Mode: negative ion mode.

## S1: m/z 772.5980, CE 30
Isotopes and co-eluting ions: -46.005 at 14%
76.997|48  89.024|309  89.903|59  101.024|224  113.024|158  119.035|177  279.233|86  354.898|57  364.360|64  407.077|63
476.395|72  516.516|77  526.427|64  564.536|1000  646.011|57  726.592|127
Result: Ion formula C43H82NO10-; adduct and structure open. Class: Sphingolipids. Estimated probability 1.00. RT 11.7 min.
Peaks: 89.024 C3H5O3-; 101.024 C4H5O3-; 113.024 C5H5O3-; 119.035 C4H7O4-; 279.233 C18H31O2-; 364.360 C24H46NO-; 476.395 C26H54NO6-; 516.516 C35H66NO-; 564.536 C36H70NO3-; 726.592 C42H80NO8-

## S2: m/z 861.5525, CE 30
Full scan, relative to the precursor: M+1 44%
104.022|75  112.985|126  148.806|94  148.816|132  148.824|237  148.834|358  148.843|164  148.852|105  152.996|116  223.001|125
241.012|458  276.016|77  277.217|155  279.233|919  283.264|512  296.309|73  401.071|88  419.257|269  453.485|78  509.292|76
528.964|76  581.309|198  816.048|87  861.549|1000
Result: phosphatidylinositol; PI 18:0_18:2; C45H83O13P; [M-H]-. RT 11.7 min.
Peaks: 152.996 C3H6O5P-; 223.001 C6H8O7P-; 241.012 C6H10O8P-; 277.217 C18H29O2-; 279.233 C18H31O2-; 283.264 C18H35O2-; 581.309 C27H50O11P-; 861.549 C45H82O13P- precursor

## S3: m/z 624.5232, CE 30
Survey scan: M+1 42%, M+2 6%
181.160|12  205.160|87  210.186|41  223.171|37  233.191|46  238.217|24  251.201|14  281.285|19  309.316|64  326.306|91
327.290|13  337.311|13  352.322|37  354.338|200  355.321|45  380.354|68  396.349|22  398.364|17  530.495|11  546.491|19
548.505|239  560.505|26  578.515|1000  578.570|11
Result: Ion formula C37H70NO6-; adduct and structure open. Class: Fatty Acyls. Estimated probability 0.94. RT 11.7 min.
Peaks: 205.160 C14H21O-; 210.186 C13H24NO-; 233.191 C16H25O-; 309.316 C21H41O-; 326.306 C20H40NO2-; 354.338 C22H44NO2-; 355.321 C22H43O3-; 380.354 C24H46NO2-; 548.505 C35H66NO3-; 578.515 C36H68NO4-

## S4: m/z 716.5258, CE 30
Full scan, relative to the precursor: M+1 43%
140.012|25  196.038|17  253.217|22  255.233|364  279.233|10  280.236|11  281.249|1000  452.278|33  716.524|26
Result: Level 3: PE 16:0_18:1 | C39H76NO8P | [M-H]-. Chain lengths come from the fragments; sn-positions and double-bond positions are open. RT 11.7 min.
Peaks: 255.233 C16H31O2-; 281.249 C18H33O2-; 716.524 C39H75NO8P- precursor

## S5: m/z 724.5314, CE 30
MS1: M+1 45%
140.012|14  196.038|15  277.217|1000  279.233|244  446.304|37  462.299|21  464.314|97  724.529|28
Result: Lipid PE O-36:4 (C41H76NO7P, [M-H]-); chains and positions are not fixed. Estimated probability 0.93. RT 11.7 min.
Peaks: 277.217 C18H29O2-; 279.233 C18H31O2-; 464.314 C23H47NO6P-; 724.529 C41H75NO7P- precursor

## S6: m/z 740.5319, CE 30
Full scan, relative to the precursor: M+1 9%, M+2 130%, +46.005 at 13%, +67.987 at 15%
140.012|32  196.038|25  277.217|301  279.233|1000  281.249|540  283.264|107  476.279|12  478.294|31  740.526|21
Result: Ion formula C39H73F3NO8-; adduct and structure open. Another ion of the same compound would help confirm this. Estimated probability 0.94. RT 11.7 min.
Peaks: 281.249 C18H33O2-; 283.264 C18H35O2-; 740.526 C39H73F3NO8- precursor

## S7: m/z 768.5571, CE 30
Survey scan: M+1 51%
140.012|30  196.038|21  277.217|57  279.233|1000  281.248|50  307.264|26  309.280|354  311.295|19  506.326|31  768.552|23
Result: Lipid: PE 18:2_20:1 (C43H80NO8P, [M-H]-). RT 11.7 min.
Peaks: 277.217 C18H29O2-; 279.233 C18H31O2-; 281.248 C18H33O2-; 309.280 C20H37O2-; 768.552 C43H79NO8P- precursor

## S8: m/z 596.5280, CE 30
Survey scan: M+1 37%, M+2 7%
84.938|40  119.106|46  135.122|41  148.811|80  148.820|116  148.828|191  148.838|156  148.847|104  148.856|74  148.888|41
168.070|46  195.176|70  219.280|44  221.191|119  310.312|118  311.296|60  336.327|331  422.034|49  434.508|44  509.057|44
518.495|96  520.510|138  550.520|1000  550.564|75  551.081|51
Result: Ion formula C36H70NO5-; adduct and structure open. Estimated probability 0.98. RT 11.8 min.
Peaks: 195.176 C13H23O-; 221.191 C15H25O-; 310.312 C20H40NO-; 311.296 C20H39O2-; 336.327 C22H42NO-; 518.495 C34H64NO2-; 520.510 C34H66NO2-; 550.520 C35H68NO3-

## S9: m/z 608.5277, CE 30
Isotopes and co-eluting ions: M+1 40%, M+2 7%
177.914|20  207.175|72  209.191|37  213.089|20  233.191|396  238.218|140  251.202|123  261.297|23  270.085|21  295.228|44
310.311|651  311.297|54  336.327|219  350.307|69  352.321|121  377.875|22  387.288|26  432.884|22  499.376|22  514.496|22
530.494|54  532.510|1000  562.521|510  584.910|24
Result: Ion formula C37H70NO5-; adduct and structure open. Estimated probability 1.00. RT 11.8 min.
Peaks: 207.175 C14H23O-; 233.191 C16H25O-; 238.218 C15H28NO-; 251.202 C16H27O2-; 295.228 C18H31O3-; 310.311 C20H40NO-; 311.297 C20H39O2-; 336.327 C22H42NO-; 350.307 C22H40NO2-; 352.321 C22H42NO2-; 530.494 C35H64NO2-; 532.510 C35H66NO2-; 562.521 C36H68NO3-

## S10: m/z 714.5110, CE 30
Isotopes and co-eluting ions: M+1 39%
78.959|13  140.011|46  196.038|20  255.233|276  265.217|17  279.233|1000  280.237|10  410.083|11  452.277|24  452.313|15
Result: Level 3: PE 16:0_18:2 | C39H74NO8P | [M-H]-. RT 11.8 min.
Peaks: 140.011 C2H7NO4P-; 255.233 C16H31O2-; 279.233 C18H31O2-

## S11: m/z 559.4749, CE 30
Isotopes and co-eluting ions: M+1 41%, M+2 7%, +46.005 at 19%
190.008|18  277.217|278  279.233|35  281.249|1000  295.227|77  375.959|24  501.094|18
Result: Ion formula C36H63O4-; adduct and structure open. Class: Fatty Acyls. Estimated probability 1.00. RT 11.8 min.
Peaks: 277.217 C18H29O2-; 281.249 C18H33O2-; 295.227 C18H31O3-

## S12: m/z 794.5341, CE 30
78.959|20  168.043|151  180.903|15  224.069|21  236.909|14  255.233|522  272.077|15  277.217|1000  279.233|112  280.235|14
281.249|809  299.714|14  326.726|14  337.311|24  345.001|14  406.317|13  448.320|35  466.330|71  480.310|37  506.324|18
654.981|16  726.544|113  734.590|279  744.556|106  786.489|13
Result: Ion formula C42H78NNaO9P-; adduct and structure open. Class: Glycerophospholipids. Another ion of the same compound would help confirm this. Estimated probability 0.97. RT 11.8 min.
Peaks: 255.233 C16H31O2-; 277.217 C18H29O2-; 279.233 C18H31O2-; 281.249 C18H33O2-

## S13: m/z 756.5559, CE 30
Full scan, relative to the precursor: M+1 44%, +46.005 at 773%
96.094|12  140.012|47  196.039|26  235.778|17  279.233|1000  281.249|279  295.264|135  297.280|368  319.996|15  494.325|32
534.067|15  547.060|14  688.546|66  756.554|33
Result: Level 3: PE 37:2 | C42H80NO8P | [M-H]-. Sum composition; the individual chains are not resolved. RT 11.8 min.
Peaks: 140.012 C2H7NO4P-; 279.233 C18H31O2-; 281.249 C18H33O2-; 295.264 C19H35O2-; 297.280 C19H37O2-; 756.554 C42H79NO8P- precursor

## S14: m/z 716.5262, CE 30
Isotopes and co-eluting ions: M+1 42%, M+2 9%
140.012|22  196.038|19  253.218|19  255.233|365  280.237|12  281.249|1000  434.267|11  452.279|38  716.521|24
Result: Level 3: PE 16:0_18:1 | C39H76NO8P | [M-H]-. RT 11.8 min.
Peaks: 255.233 C16H31O2-; 281.249 C18H33O2-; 716.521 C39H75NO8P- precursor

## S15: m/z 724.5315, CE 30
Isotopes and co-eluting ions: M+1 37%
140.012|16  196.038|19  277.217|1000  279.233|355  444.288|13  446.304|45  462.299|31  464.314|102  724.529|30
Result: Lipid PE O-36:4 (C41H76NO7P, [M-H]-); chains and positions are not fixed. Estimated probability 0.93. RT 11.8 min.
Peaks: 277.217 C18H29O2-; 279.233 C18H31O2-; 446.304 C23H45NO5P-; 464.314 C23H47NO6P-; 724.529 C41H75NO7P- precursor

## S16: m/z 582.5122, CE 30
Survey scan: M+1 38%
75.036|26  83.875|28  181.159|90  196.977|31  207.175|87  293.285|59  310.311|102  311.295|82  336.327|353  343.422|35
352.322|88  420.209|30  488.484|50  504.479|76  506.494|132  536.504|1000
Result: Ion formula C35H68NO5-; adduct and structure open. Class: Sphingolipids. Estimated probability 0.99. RT 11.8 min.
Peaks: 181.159 C12H21O-; 207.175 C14H23O-; 293.285 C20H37O-; 310.311 C20H40NO-; 311.295 C20H39O2-; 336.327 C22H42NO-; 352.322 C22H42NO2-; 488.484 C33H62NO-; 504.479 C33H62NO2-; 506.494 C33H64NO2-; 536.504 C34H66NO3-

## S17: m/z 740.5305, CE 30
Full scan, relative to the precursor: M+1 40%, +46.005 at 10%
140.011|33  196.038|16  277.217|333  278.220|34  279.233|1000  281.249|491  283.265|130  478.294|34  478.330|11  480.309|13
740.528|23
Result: Likely formula C41H76NO8P ([M-H]-, ion C41H75NO8P-). Class: Glycerophospholipids. Estimated probability 1.00. RT 11.8 min.
Peaks: 277.217 C18H29O2-; 279.233 C18H31O2-; 281.249 C18H33O2-; 283.265 C18H35O2-; 740.528 C41H75NO8P- precursor

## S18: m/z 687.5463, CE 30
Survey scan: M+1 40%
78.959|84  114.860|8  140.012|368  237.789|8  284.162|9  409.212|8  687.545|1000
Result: Likely formula C38H77N2O6P ([M-H]-, ion C38H76N2O6P-). Class: Organic phosphoric acids and derivatives. Estimated probability 0.94. RT 11.9 min.
Peaks: 78.959 O3P-; 140.012 C2H7NO4P-; 687.545 C38H76N2O6P- precursor

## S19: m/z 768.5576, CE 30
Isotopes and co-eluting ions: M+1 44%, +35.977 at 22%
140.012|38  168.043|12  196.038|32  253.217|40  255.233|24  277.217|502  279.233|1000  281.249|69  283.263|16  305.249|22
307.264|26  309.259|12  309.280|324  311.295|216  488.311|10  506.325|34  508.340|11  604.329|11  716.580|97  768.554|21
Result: phosphatidylethanolamine; PE 38:3; C43H80NO8P; [M-H]-. RT 11.9 min.
Peaks: 277.217 C18H29O2-; 279.233 C18H31O2-; 281.249 C18H33O2-; 309.280 C20H37O2-; 311.295 C20H39O2-; 768.554 C43H79NO8P- precursor

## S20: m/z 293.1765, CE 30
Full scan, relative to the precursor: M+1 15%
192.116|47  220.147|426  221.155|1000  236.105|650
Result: Likely formula C17H26O4 ([M-H]-, ion C17H25O4-). Estimated probability 0.98. RT 11.9 min.
Chance of each structure for C17H26O4 [M-H]-: CC(C)(C)C1=CC(O)(CCC(=O)O)C=C(C(C)(C)C)C1=O, p=36%; CCOC(=O)C1=CC(O)(C(C)(C)C)C(=O)C(C(C)(C)C)=C1, p=4%; (3,5-ditert-butyl-4-hydroxyphenyl) 3-hydroxypropanoate, CC(C)(C)c1cc(OC(=O)CCO)cc(C(C)(C)C)c1O, p=4%; something else, p=56%
Peaks: 220.147 C14H20O2-•; 221.155 C14H21O2-; 236.105 C13H16O4-•

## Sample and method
Species: Helicoverpa armigera
Mass spectrometer: Thermo Fusion Tribrid Orbitrap
Study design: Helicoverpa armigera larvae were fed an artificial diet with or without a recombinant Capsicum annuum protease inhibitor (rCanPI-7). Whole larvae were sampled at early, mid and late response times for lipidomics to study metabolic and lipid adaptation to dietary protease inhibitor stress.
Time: early response (0.5-6 h)
Material: whole larvae
Method: negative mode
Treatment: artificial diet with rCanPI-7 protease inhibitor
Medium: artificial diet
Study: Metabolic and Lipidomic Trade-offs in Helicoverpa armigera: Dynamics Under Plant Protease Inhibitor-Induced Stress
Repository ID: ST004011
